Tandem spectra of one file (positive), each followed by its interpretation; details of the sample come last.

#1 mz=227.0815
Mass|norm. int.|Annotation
100.1122|25|
123.0805|41|
132.0807|64|
159.0917|81|
170.0604|24|C11H8NO+ (C2H3NO lost)
181.0759|28|C12H9N2+ (CH2O2 lost)
184.0752|38|C12H10NO+ (HNCO lost)
185.0710|46|C11H9N2O+ (C2H2O lost)
200.0705|23|C12H10NO2+ (HCN lost)
227.0816|100|C13H11N2O2+ (precursor)
Best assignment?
Level 4: C13H11N2O2+. tR 15.6 min.

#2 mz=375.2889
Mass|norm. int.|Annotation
81.0700|7|C6H9+
107.0855|6|C8H11+
109.0648|8|C7H9O+
123.0804|6|C8H11O+
135.0805|77|C9H11O+
149.0964|6|C10H13O+
161.0967|6|C11H13O+
177.1275|40|C12H17O+
329.2471|6|C22H33O2+ (C2H6O lost)
375.2899|100|C24H39O3+ (precursor)
Annotation?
Ion formula C24H39O3+; adduct and structure open. Class: Fatty Acyls. tR 14.5 min.

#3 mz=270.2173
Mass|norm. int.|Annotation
86.0964|2|
98.0600|9|C5H8NO+
126.0917|8|C7H12NO+
140.1067|9|C8H14NO+
167.1182|3|
168.1020|27|C9H14NO2+
179.1184|3|
207.1490|15|C12H19N2O+ (C2H9NO lost)
225.1600|100|C12H21N2O2+ (C2H7N lost)
270.2174|60|C14H28N3O2+ (precursor)
Which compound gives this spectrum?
C14H28N3O2+; most likely C14H27N3O2 as [M+H]+. No structure assigned. tR 14.8 min.

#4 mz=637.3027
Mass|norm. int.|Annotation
429.2077|4|
459.2170|5|
473.2359|14|
485.2352|7|
503.2435|5|
531.2383|2|
559.2714|85|C35H35N4O3+ (C2H6O3 lost)
587.2658|10|C36H35N4O4+ (CH6O2 lost)
619.2919|100|C37H39N4O5+ (H2O lost)
637.3018|28|C37H41N4O6+ (precursor)
Identity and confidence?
C37H41N4O6+; most likely C37H40N4O6 as [M+H]+. No structure assigned. Class: Tetrapyrroles and derivatives. tR 15.0 min.

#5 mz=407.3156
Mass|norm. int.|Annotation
81.0701|12|C6H9+
93.0699|13|C7H9+
95.0856|9|C7H11+
107.0855|17|C8H11+
109.0650|9|C7H9O+
121.1011|8|C9H13+
135.0804|35|C9H11O+
165.0913|7|C10H13O2+
177.1274|22|C12H17O+
375.2898|100|C24H39O3+ (CH4O lost)
Identity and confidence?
Ion formula C25H43O4+; adduct and structure open. tR 14.5 min.

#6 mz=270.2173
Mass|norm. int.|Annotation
86.0964|2|
98.0600|9|C5H8NO+
102.0915|3|
126.0914|9|C7H12NO+
140.1067|14|C8H14NO+
167.1180|5|C9H15N2O+
168.1020|32|C9H14NO2+
207.1492|18|C12H19N2O+ (C2H9NO lost)
225.1600|100|C12H21N2O2+ (C2H7N lost)
270.2175|75|C14H28N3O2+ (precursor)
Annotation?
C14H28N3O2+; most likely C14H27N3O2 as [M+H]+. No structure assigned. tR 14.5 min.

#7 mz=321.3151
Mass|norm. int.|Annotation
81.0701|64|C6H9+
83.0857|59|C6H11+
93.0699|35|C7H9+
95.0856|70|C7H11+
97.1013|56|C7H13+
107.0855|42|C8H11+
109.1012|41|C8H13+
151.1119|40|C10H15O+
275.2004|58|
321.3151|100|C22H41O+ (precursor)
Which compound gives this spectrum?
Ion formula C22H41O+; adduct and structure open. tR 14.3 min.

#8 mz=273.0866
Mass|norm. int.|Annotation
130.0651|20|C9H8N+
132.0808|26|C9H10N+
159.0918|100|C10H11N2+
169.0761|21|C11H9N2+
170.0601|51|C11H8NO+
184.0757|26|C12H10NO+ (C2H3NO3 lost)
185.0710|54|C11H9N2O+ (C3H4O3 lost)
187.0866|24|C11H11N2O+ (C3H2O3 lost)
227.0816|73|C13H11N2O2+ (CH2O2 lost)
245.0920|83|C13H13N2O3+ (CO lost)
What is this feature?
Ion formula C14H13N2O4+; adduct and structure open. Class: Carboxylic acids and derivatives. tR 15.6 min.

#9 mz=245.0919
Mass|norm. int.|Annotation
132.0807|39|C9H10N+
157.0762|6|C10H9N2+ (C3H4O3 lost)
159.0918|100|C10H11N2+ (C3H2O3 lost)
160.0758|9|C10H10NO+ (C3H3NO2 lost)
184.0757|18|C12H10NO+ (CH3NO2 lost)
185.0710|43|C11H9N2O+ (C2H4O2 lost)
200.0706|9|C12H10NO2+ (CH3NO lost)
201.1021|12|C12H13N2O+ (CO2 lost)
227.0817|42|C13H11N2O2+ (H2O lost)
245.0922|20|C13H13N2O3+ (precursor)
Identity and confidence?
Ion formula C13H13N2O3+; adduct and structure open. tR 15.8 min.

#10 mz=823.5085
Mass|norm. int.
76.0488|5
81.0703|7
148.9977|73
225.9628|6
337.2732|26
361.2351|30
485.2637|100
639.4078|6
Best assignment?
Unassigned. tR 15.0 min.

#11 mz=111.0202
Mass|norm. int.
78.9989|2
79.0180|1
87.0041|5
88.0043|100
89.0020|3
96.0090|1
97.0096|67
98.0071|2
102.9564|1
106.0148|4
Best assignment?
Not annotated. tR 15.5 min.

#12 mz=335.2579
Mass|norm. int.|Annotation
79.0544|39|C6H7+
81.0701|71|C6H9+
91.0543|20|C7H7+
93.0700|46|C7H9+
95.0856|64|C7H11+
107.0856|29|C8H11+
109.1013|29|C8H13+
119.0857|16|C9H11+
121.1012|22|C9H13+
335.2584|100|C21H35O3+ (precursor)
Best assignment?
Ion formula C21H35O3+; adduct and structure open. tR 14.3 min.

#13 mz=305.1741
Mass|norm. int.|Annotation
79.0545|49|C6H7+
81.0701|47|C6H9+
93.0700|98|C7H9+
95.0856|52|C7H11+
107.0856|65|C8H11+
121.1012|54|C9H13+
135.1169|66|C10H15+
149.0599|53|C9H9O2+
149.1326|50|C11H17+
231.1381|100|C15H19O2+ (C3H6O2 lost)
What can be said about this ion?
Ion formula C18H25O4+; adduct and structure open. tR 14.1 min.

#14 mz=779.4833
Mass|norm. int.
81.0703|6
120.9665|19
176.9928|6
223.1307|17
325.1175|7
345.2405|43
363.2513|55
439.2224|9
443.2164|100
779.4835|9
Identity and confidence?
Not annotated. tR 14.9 min.

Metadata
Organism or sample type: Solanum lycopersicum
Instrument: Q Exactive
Preparation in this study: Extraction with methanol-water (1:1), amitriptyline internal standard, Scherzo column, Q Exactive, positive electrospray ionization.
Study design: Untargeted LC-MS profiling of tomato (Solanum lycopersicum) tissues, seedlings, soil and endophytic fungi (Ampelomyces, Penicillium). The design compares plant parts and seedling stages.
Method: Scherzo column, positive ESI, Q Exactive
Material: Seedling
Time: 24h
Extract: methanol-water (1:1)
Dataset: Tomato Endophyte Positive Mode
Keywords: Tomato, Endophyte
Repository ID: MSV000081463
